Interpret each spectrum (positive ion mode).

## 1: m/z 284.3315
{"peaks": [[55.055, 1, "C4H7+"], [57.071, 8, "C4H9+"], [60.082, 2, "C3H10N+"], [69.071, 2, "C5H9+"], [72.090, 1], [81.071, 1], [83.086, 1, "C6H11+"], [85.102, 3, "C6H13+"], [86.105, 1], [88.076, 1], [95.086, 1], [284.331, 100, "C19H42N+ precursor"]]}
Result: Composition C19H42N+; not identified further. RT = 18.7 min

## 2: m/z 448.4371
{"peaks": [[57.071, 25, "C4H9+"], [71.086, 31, "C5H11+"], [72.090, 2], [73.066, 2], [83.086, 2], [85.102, 24, "C6H13+"], [86.105, 2], [89.060, 100], [97.102, 3], [99.117, 3], [107.071, 4, "C4H11O3+"], [111.117, 2], [133.086, 24], [149.024, 63], [150.027, 23], [151.097, 61, "C6H15O4+"], [167.034, 8], [168.038, 2], [431.410, 10, "C26H55O4+ loss of NH3"]]}
Result: Composition C26H58NO4+; not identified further. This ion alone may not settle the call. RT = 19.0 min

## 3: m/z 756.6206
{"peaks": [[57.071, 22, "C4H9+"], [69.045, 2], [69.071, 3], [71.086, 23, "C5H11+"], [73.066, 13, "C4H9O+"], [85.102, 26, "C6H13+"], [87.045, 11, "C4H7O2+"], [89.060, 100], [97.102, 5, "C7H13+"], [99.117, 2], [117.091, 8, "C6H13O2+"], [131.071, 3], [133.086, 67], [177.112, 23], [221.138, 2], [227.201, 11, "C14H27O2+"], [245.989, 2], [255.233, 4, "C16H31O2+"], [369.374, 4], [451.254, 2], [509.342, 2], [692.626, 2]]}
Result: Likely formula C40H82O11 ([M+NH4]+, ion C40H86NO11+). RT = 18.5 min.
Ranked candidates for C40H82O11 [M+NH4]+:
- CCCCCCCCCCCCCCCCCCCCOCCOCCOCCOCCOCCOCCOCCOCCOCCOCCO (in silico), p=0.15
- CC(C)CCCC(C)CCCC(C)CCCC(C)CCOCCOCCOCCOCCOCCOCCOCCOCCOCCOCCO, p=0.12
- CCCCCCCCCCCCCCCCCCOCCOCCOCCOCCOCCOCCOCCOCCOCCOCCOCC, p=0.05
- CCCCCCCCCCOCCOCCOCCOCCOCCOCCOCCOCCOCCOCCOCCCCCCCCCC, p=0.03
- none of these, p=0.65

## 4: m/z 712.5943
{"peaks": [[57.071, 24, "C4H9+"], [71.086, 23, "C5H11+"], [73.066, 9, "C4H9O+"], [83.086, 2], [85.102, 18, "C6H13+"], [87.045, 9, "C4H7O2+"], [89.060, 100], [97.102, 6, "C7H13+"], [111.118, 2], [117.092, 10, "C6H13O2+"], [133.086, 55], [177.113, 19], [221.139, 3], [227.201, 9, "C14H27O2+"], [255.232, 6], [283.263, 3], [369.374, 2], [424.124, 2], [695.569, 2]]}
Result: Likely formula C38H78O10 ([M+NH4]+, ion C38H82NO10+). Class: Organooxygen compounds. RT = 18.7 min.
Ranked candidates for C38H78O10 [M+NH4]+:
- CCCCCCCCCCCCCCCCCCCCOCCOCCOCCOCCOCCOCCOCCOCCOCCO (in silico), p=0.14
- CCCCCCCCCCCCCCCCCCOCCOCCOCCOCCOCCOCCOCCOCCOCCOCC, p=0.05
- CCCCCCCCCCCCCCCCCCOCC(C)OCC(C)OCCOCCOCCOCCOCCOCCOCCO (in silico), p=0.03
- none of these, p=0.78

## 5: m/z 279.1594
{"peaks": [[55.055, 2], [57.071, 66, "C4H9+"], [69.046, 2], [69.070, 3], [71.086, 50, "C5H11+"], [79.055, 65, "C6H7+"], [81.071, 4], [95.086, 9, "C7H11+"], [103.897, 2], [105.034, 4], [109.102, 4], [113.133, 3], [119.055, 2], [123.045, 13, "C7H7O2+"], [123.117, 2], [135.117, 2], [149.024, 65, "C8H5O3+"], [167.034, 100, "C8H7O4+"], [201.047, 3], [219.057, 9], [238.898, 2], [279.159, 45, "C16H23O4+ precursor"]]}
Result: Likely formula C16H22O4 ([M+H]+, ion C16H23O4+). RT = 18.6 min.
Ranked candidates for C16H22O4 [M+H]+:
- Mono(2-ethylhexyl) terephthalate, CCCCC(CC)COC(=O)c1ccc(C(=O)O)cc1, p=0.17
- 4-octoxycarbonylbenzoic acid, CCCCCCCCOC(=O)c1ccc(C(=O)O)cc1, p=0.03
- 3-(2-ethylhexoxycarbonyl)benzoic acid, CCCCC(CC)COC(=O)c1cccc(C(=O)O)c1, p=0.03
- none of these, p=0.77

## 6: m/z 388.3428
{"peaks": [[55.055, 2], [57.071, 19, "C4H9+ from *CCCC"], [58.066, 3], [71.086, 18, "C5H11+"], [89.060, 9], [91.055, 16, "C7H7+"], [101.060, 31, "C5H9O2+"], [107.071, 2], [111.045, 49, "C6H7O2+"], [129.055, 100, "C6H9O3+"], [147.065, 39, "C6H11O4+"], [296.331, 6]]}
Result: [M+NH4]+ of C22H42O4: Di(2-ethylhexyl) adipate, CCCCC(CC)COC(=O)CCCCC(=O)OCC(CC)CCCC. RT = 18.6 min.
Ranked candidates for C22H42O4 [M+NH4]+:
- Di(2-ethylhexyl) adipate, CCCCC(CC)COC(=O)CCCCC(=O)OCC(CC)CCCC, p=0.91
- none of these, p=0.09

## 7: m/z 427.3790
{"peaks": [[57.071, 18, "C4H9+"], [69.071, 4, "C5H9+"], [71.086, 22, "C5H11+"], [81.071, 6], [93.070, 3], [95.086, 2], [97.065, 3], [97.102, 4], [111.117, 3, "C8H15+"], [121.102, 17], [139.112, 34], [149.096, 3], [167.107, 2, "C10H15O2+"], [185.118, 18, "C10H17O3+"], [203.128, 100, "C10H19O4+"]]}
Result: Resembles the [M+H]+ spectrum of Di(2-ethylhexyl) adipate (CCCCC(CC)COC(=O)CCCCC(=O)OCC(CC)CCCC, m/z 371.3156); the precursor differs by +C4H8. 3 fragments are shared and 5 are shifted. Formula C26H50O4, [M+H]+. The formula is firmer than the structure. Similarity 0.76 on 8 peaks. RT = 18.8 min

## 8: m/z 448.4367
{"peaks": [[57.071, 60, "C4H9+"], [58.074, 7], [71.086, 73, "C5H11+"], [72.090, 10], [83.086, 2], [85.102, 61, "C6H13+"], [86.105, 15], [86.108, 2], [89.060, 100], [99.117, 6, "C7H15+"], [107.071, 6, "C4H11O3+"], [116.089, 3], [133.086, 23], [149.024, 91], [150.027, 31], [151.097, 59, "C6H15O4+"], [167.034, 10], [195.033, 2], [311.294, 3], [364.223, 4], [431.410, 11, "C26H55O4+ loss of NH3"]]}
Result: Composition C26H58NO4+; not identified further. This ion alone may not settle the call. RT = 18.6 min

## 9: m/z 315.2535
{"peaks": [[57.071, 16, "C4H9+"], [67.055, 3], [69.071, 9, "C5H9+"], [71.086, 20, "C5H11+"], [81.071, 11, "C6H9+"], [93.070, 5, "C7H9+"], [95.086, 5, "C7H11+"], [97.065, 4, "C6H9O+"], [97.102, 6, "C7H13+"], [107.086, 5, "C8H11+"], [111.117, 4, "C8H15+"], [121.102, 31, "C9H13+"], [139.112, 52, "C9H15O+"], [149.097, 7, "C10H13O+"], [157.123, 5, "C9H17O2+"], [185.118, 11, "C10H17O3+"], [203.128, 100, "C10H19O4+"], [259.191, 5]]}
Result: Likely formula C18H34O4 ([M+H]+, ion C18H35O4+). RT = 18.7 min.
Ranked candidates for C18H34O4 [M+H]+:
- 10-(2-ethylhexoxy)-10-oxodecanoic acid, CCCCC(CC)COC(=O)CCCCCCCCC(=O)O, p=0.13
- Dibutyl sebacate, CCCCOC(=O)CCCCCCCCC(=O)OCCCC, p=0.10
- 10-octoxy-10-oxodecanoic acid, CCCCCCCCOC(=O)CCCCCCCCC(=O)O, p=0.05
- none of these, p=0.72

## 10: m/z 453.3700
{"peaks": [[171.014, 3], [199.072, 14, "C8H11N2O4+"], [437.339, 100, "C25H45N2O4+ loss of CH4"], [453.370, 67, "C26H49N2O4+ precursor"]]}
Result: C26H49N2O4+ fits the precursor and fragments; [M+H]+ of C26H48N2O4. Structure not assigned. RT = 18.9 min

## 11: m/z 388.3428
{"peaks": [[55.055, 3], [57.071, 24, "C4H9+ from *CCCC"], [58.066, 3], [71.086, 20, "C5H11+"], [72.090, 2], [83.050, 3], [85.102, 3], [89.060, 27], [90.064, 2], [91.055, 9, "C7H7+"], [101.060, 29, "C5H9O2+"], [107.071, 21, "C4H11O3+"], [111.045, 58, "C6H7O2+"], [129.055, 100, "C6H9O3+"], [133.086, 3], [147.065, 42, "C6H11O4+"], [178.999, 2], [238.294, 2], [241.180, 3], [259.190, 3], [296.332, 2], [368.800, 3]]}
Result: [M+NH4]+ of C22H42O4: Di(2-ethylhexyl) adipate, CCCCC(CC)COC(=O)CCCCC(=O)OCC(CC)CCCC. Class: Fatty Acyls. RT = 19.0 min.
Ranked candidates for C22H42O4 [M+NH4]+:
- Di(2-ethylhexyl) adipate, CCCCC(CC)COC(=O)CCCCC(=O)OCC(CC)CCCC, p=0.90
- none of these, p=0.10

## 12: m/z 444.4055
{"peaks": [[57.071, 16, "C4H9+"], [69.071, 2], [71.086, 20, "C5H11+"], [81.071, 5, "C6H9+"], [97.102, 2], [111.117, 2], [121.102, 13, "C9H13+"], [139.112, 27, "C9H15O+"], [149.096, 3], [167.107, 2], [185.118, 19, "C10H17O3+"], [203.128, 100, "C10H19O4+"], [315.253, 4]]}
Result: Composition C26H54NO4+; not identified further. Class: Fatty Acyls. RT = 18.8 min

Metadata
Instrument: Q Exactive
Sample metadata: run type: blank
Dataset: Tiny Earth JGI strains Batch 1
